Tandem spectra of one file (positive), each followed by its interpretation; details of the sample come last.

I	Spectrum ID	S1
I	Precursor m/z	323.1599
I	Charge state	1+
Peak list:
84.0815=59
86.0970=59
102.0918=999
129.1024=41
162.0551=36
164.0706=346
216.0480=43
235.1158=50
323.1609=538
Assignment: C16H23N2O5+; most likely C16H22N2O5 as [M+H]+. No structure assigned. Eluted at 2.0 min.
Peaks:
- 323.1609: C16H23N2O5+ (precursor)
- 164.0706: C9H10NO2+
- 129.1024: C6H13N2O+
- 102.0918: C5H12NO+
- 86.0970: C5H12N+
- 84.0815: C5H10N+

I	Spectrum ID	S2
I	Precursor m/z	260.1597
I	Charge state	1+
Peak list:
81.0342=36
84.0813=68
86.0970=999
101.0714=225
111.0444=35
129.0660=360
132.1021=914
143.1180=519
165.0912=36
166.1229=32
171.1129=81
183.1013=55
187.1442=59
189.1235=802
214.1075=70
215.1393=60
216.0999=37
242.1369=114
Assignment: C11H22N3O4+; most likely C11H21N3O4 as [M+H]+. No structure assigned. Likely class: Polypeptides. Eluted at 1.9 min.
Peaks:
- 215.1393: C10H19N2O3+
- 214.1075: C10H16NO4+
- 189.1235: C8H17N2O3+
- 187.1442: C9H19N2O2+
- 183.1013: C10H15O3+
- 171.1129: C8H15N2O2+
- 143.1180: C7H15N2O+
- 132.1021: C6H14NO2+
- 129.0660: C5H9N2O2+
- 101.0714: C4H9N2O+
- 86.0970: C5H12N+
- 84.0813: C5H10N+
Possible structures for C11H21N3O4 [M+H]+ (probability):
- Ala-Gly-Leu, CC(C)CC(NC(=O)CNC(=O)C(C)N)C(=O)O 0.45
- Ala-Gly-Ile, CCC(C)C(NC(=O)CNC(=O)C(C)N)C(=O)O 0.07
- not listed 0.48

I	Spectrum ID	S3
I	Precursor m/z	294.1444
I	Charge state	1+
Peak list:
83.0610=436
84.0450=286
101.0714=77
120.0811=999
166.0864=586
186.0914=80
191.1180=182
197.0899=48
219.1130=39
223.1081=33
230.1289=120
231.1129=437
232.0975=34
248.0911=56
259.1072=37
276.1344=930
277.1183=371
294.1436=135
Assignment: Composition C14H20N3O4+; not identified further. Likely class: Carboxylic acids and derivatives. Eluted at 2.0 min.
Peaks:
- 294.1436: C14H20N3O4+ (precursor)
- 277.1183: C14H17N2O4+
- 276.1344: C14H18N3O3+
- 248.0911: C13H14NO4+
- 231.1129: C13H15N2O2+
- 230.1289: C13H16N3O+
- 191.1180: C11H15N2O+
- 186.0914: C12H12NO+
- 166.0864: C9H12NO2+
- 120.0811: C8H10N+
- 101.0714: C4H9N2O+
- 84.0450: C4H6NO+
- 83.0610: C4H7N2+

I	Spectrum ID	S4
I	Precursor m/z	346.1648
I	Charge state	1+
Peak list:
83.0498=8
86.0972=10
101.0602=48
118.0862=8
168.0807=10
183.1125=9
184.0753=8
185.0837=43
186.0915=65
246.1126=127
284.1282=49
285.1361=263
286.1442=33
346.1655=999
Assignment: Level 4: C19H24NO5+. Eluted at 1.9 min.
Peaks:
- 346.1655: C19H24NO5+ (precursor)
- 286.1442: C17H20NO3+
- 285.1361: C17H19NO3+•
- 284.1282: C17H18NO3+
- 246.1126: C14H16NO3+
- 186.0915: C12H12NO+
- 185.0837: C12H11NO+•
- 101.0602: C5H9O2+

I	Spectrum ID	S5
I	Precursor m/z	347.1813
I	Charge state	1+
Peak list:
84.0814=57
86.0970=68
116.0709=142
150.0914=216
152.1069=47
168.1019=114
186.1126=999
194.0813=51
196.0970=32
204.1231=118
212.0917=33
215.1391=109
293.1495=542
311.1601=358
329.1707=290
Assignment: Best ion formula, uncertain: C15H27N2O7+. Likely class: Carboxylic acids and derivatives. Eluted at 1.7 min.
Peaks:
- 329.1707: C15H25N2O6+
- 311.1601: C15H23N2O5+
- 293.1495: C15H21N2O4+
- 215.1391: C10H19N2O3+
- 204.1231: C9H18NO4+
- 186.1126: C9H16NO3+
- 168.1019: C9H14NO2+
- 152.1069: C9H14NO+
- 150.0914: C9H12NO+
- 116.0709: C5H10NO2+
- 86.0970: C5H12N+
- 84.0814: C5H10N+

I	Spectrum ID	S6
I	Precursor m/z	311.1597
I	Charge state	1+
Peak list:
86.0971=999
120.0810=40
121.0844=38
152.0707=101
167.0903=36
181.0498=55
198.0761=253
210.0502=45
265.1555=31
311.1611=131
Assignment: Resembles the [M+H]+ spectrum of Ile-Tyr (CCC(C)C(N)C(=O)NC(Cc1ccc(O)cc1)C(=O)O, m/z 295.1652); the precursor differs by +O. Ion C15H23N2O5+, neutral C15H22N2O5. Most simply an extra oxygen (hydroxylated or oxidized form), position undetermined. The formula is firmer than the structure. Eluted at 1.9 min.
Peaks:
- 311.1611: C15H23N2O5+ (precursor)
- 198.0761: C9H12NO4+
- 181.0498: C9H9O4+
- 152.0707: C8H10NO2+
- 120.0810: C8H10N+
- 86.0971: C5H12N+

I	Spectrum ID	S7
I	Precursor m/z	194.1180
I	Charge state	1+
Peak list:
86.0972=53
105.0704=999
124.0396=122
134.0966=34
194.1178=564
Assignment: C11H16NO2+; most likely C11H15NO2 as [M+H]+. No structure assigned. Eluted at 1.9 min.
Peaks:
- 194.1178: C11H16NO2+ (precursor)
- 124.0396: C6H6NO2+
- 105.0704: C8H9+
- 86.0972: C5H12N+

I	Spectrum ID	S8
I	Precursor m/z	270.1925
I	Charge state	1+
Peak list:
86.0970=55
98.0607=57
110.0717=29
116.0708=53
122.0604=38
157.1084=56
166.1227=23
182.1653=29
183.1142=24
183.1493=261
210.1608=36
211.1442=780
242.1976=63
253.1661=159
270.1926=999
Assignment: C12H24N5O2+; most likely C12H23N5O2 as [M+H]+. No structure assigned. Likely class: Carboxylic acids and derivatives. Eluted at 1.9 min.
Peaks:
- 270.1926: C12H24N5O2+ (precursor)
- 253.1661: C12H21N4O2+
- 242.1976: C11H24N5O+
- 211.1442: C11H19N2O2+
- 210.1608: C11H20N3O+
- 183.1493: C10H19N2O+
- 157.1084: C6H13N4O+
- 122.0604: C7H8NO+
- 116.0708: C5H10NO2+
- 98.0607: C5H8NO+
- 86.0970: C5H12N+
Possible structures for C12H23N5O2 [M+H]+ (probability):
- cyclo(L-Leu-Arg), CC(C)CC1NC(=O)C(CCCNC(=N)N)NC1=O 0.42
- CCC(C)C1NC(=O)C(CCCNC(=N)N)NC1=O (in silico) 0.08
- not listed 0.50

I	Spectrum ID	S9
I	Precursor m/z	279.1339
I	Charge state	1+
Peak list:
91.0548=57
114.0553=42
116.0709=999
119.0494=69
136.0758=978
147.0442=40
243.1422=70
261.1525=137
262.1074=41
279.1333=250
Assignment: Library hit: tyrosyl-proline; C14H18N2O4; [M+H]+; OC(=O)C1CCCN1C(=O)C(N)Cc1ccc(O)cc1. Class: Organic acids and derivatives > Carboxylic acids and derivatives. Eluted at 1.7 min.
Peaks:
- 279.1333: C14H19N2O4+ (precursor)
- 262.1074: C14H16NO4+
- 147.0442: C9H7O2+
- 136.0758: C8H10NO+ tyrosine immonium
- 119.0494: C8H7O+
- 116.0709: C5H10NO2+ from *N1CCCC1C(=O)O
- 114.0553: C5H8NO2+ from *N1CCCC1C(=O)O
- 91.0548: C7H7+ benzyl/tropylium

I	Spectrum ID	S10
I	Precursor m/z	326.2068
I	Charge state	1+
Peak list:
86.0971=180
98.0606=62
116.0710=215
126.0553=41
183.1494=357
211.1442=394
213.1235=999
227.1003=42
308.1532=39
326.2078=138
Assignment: C16H28N3O4+; most likely C16H27N3O4 as [M+H]+. No structure assigned. Likely class: Polypeptides. Eluted at 1.9 min.
Peaks:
- 326.2078: C16H28N3O4+ (precursor)
- 213.1235: C10H17N2O3+
- 211.1442: C11H19N2O2+
- 183.1494: C10H19N2O+
- 126.0553: C6H8NO2+
- 116.0710: C5H10NO2+
- 98.0606: C5H8NO+
- 86.0971: C5H12N+
Possible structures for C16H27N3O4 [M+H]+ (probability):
- Ile-Pro-Pro, CCC(C)C(N)C(=O)N1CCCC1C(=O)N1CCCC1C(=O)O 0.47
- Leu-Pro-Pro, CC(C)CC(N)C(=O)N1CCCC1C(=O)N1CCCC1C(=O)O 0.32
- not listed 0.21

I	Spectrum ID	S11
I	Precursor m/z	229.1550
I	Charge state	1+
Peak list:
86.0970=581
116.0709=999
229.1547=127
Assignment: C11H21N2O3+; most likely C11H20N2O3 as [M+H]+. No structure assigned. Likely class: Carboxylic acids and derivatives. Eluted at 1.8 min.
Peaks:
- 229.1547: C11H21N2O3+ (precursor)
- 116.0709: C5H10NO2+
- 86.0970: C5H12N+
Possible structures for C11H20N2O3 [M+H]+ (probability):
- H-Ile-Pro-OH, CCC(C)C(N)C(=O)N1CCCC1C(=O)O 0.29
- Leucylproline, CC(C)CC(N)C(=O)N1CCCC1C(=O)O 0.17
- not listed 0.54

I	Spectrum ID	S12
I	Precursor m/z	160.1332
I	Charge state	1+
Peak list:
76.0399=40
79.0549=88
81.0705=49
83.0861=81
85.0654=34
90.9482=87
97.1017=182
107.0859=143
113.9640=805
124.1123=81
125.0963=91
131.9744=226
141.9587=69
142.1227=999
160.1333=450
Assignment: Composition C8H18NO2+; not identified further. Likely class: Fatty Acyls. Eluted at 1.8 min.
Peaks:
- 160.1333: C8H18NO2+ (precursor)
- 142.1227: C8H16NO+
- 125.0963: C8H13O+
- 124.1123: C8H14N+
- 107.0859: C8H11+
- 97.1017: C7H13+
- 83.0861: C6H11+
- 81.0705: C6H9+
- 79.0549: C6H7+
- 76.0399: C2H6NO2+

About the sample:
Organism: Mus musculus
Instrument: Q Exactive
Study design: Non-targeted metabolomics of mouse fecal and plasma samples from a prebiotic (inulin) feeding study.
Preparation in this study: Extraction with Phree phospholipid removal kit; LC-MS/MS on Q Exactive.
Material: feces
Extract: Phree phospholipid removal kit
Treatment: inulin prebiotic
Study: Plasma and Fecal Samples
Tags: metabolomics, plasma
